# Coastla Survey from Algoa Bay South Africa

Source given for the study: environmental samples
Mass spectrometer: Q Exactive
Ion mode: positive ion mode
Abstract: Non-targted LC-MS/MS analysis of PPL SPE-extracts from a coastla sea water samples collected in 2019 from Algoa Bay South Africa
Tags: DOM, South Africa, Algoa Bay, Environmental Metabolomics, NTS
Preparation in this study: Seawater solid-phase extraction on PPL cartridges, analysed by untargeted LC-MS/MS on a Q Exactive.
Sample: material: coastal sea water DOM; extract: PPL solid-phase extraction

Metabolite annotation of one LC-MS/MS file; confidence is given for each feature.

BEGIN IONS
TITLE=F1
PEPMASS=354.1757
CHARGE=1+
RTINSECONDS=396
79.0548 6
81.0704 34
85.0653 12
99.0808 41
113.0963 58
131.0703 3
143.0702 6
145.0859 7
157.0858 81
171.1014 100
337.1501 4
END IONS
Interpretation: C14H28NO9+; most likely C14H24O9 as [M+NH4]+. No structure assigned.
Assigned peaks: 337.1501 = C14H25O9+ loss of NH3; 171.1014 = C9H15O3+; 157.0858 = C8H13O3+; 145.0859 = C7H13O3+; 143.0702 = C7H11O3+; 113.0963 = C7H13O+; 99.0808 = C6H11O+; 85.0653 = C5H9O+; 81.0704 = C6H9+; 79.0548 = C6H7+

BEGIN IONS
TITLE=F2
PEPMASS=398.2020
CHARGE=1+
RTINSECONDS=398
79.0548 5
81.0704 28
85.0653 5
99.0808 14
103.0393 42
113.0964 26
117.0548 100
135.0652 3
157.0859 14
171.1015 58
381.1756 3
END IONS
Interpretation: Composition C16H32NO10+; not identified further. Another ion of the same compound would help confirm this.
Assigned peaks: 171.1015 = C9H15O3+; 157.0859 = C8H13O3+; 117.0548 = C5H9O3+; 113.0964 = C7H13O+; 103.0393 = C4H7O3+; 99.0808 = C6H11O+; 85.0653 = C5H9O+; 81.0704 = C6H9+; 79.0548 = C6H7+

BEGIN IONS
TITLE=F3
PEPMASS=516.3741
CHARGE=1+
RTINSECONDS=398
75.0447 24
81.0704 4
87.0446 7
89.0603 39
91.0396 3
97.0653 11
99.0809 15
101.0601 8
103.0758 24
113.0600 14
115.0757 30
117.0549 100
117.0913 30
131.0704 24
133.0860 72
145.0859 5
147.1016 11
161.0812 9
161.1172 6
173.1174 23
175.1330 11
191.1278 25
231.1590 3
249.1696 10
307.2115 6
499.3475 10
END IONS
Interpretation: C24H54NO10+; most likely C24H50O10 as [M+NH4]+. No structure assigned.
Assigned peaks: 499.3475 = C24H51O10+ loss of NH3; 249.1696 = C12H25O5+; 191.1278 = C9H19O4+; 175.1330 = C9H19O3+; 173.1174 = C9H17O3+; 161.1172 = C8H17O3+; 161.0812 = C7H13O4+; 147.1016 = C7H15O3+; 145.0859 = C7H13O3+; 131.0704 = C6H11O3+; 117.0913 = C6H13O2+; 117.0549 = C5H9O3+; 115.0757 = C6H11O2+; 113.0600 = C6H9O2+; 103.0758 = C5H11O2+; 101.0601 = C5H9O2+; 99.0809 = C6H11O+; 97.0653 = C6H9O+; 89.0603 = C4H9O2+; 87.0446 = C4H7O2+; 75.0447 = C3H7O2+

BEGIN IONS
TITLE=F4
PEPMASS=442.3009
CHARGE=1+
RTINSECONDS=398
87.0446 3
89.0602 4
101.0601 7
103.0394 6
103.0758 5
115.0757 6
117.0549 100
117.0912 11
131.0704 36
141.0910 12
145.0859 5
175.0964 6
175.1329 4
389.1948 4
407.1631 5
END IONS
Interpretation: C20H44NO9+; most likely C20H40O9 as [M+NH4]+. No structure assigned.
Assigned peaks: 175.1329 = C9H19O3+; 175.0964 = C8H15O4+; 145.0859 = C7H13O3+; 141.0910 = C8H13O2+; 131.0704 = C6H11O3+; 117.0912 = C6H13O2+; 117.0549 = C5H9O3+; 115.0757 = C6H11O2+; 103.0758 = C5H11O2+; 103.0394 = C4H7O3+; 101.0601 = C5H9O2+

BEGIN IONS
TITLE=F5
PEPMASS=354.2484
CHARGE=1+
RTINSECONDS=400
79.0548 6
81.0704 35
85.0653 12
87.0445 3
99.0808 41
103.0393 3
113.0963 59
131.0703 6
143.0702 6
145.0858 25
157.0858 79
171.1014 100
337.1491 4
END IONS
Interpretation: C16H36NO7+; most likely C16H32O7 as [M+NH4]+. No structure assigned.
Assigned peaks: 171.1014 = C9H15O3+; 157.0858 = C8H13O3+; 145.0858 = C7H13O3+; 143.0702 = C7H11O3+; 131.0703 = C6H11O3+; 113.0963 = C7H13O+; 99.0808 = C6H11O+; 85.0653 = C5H9O+; 81.0704 = C6H9+; 79.0548 = C6H7+
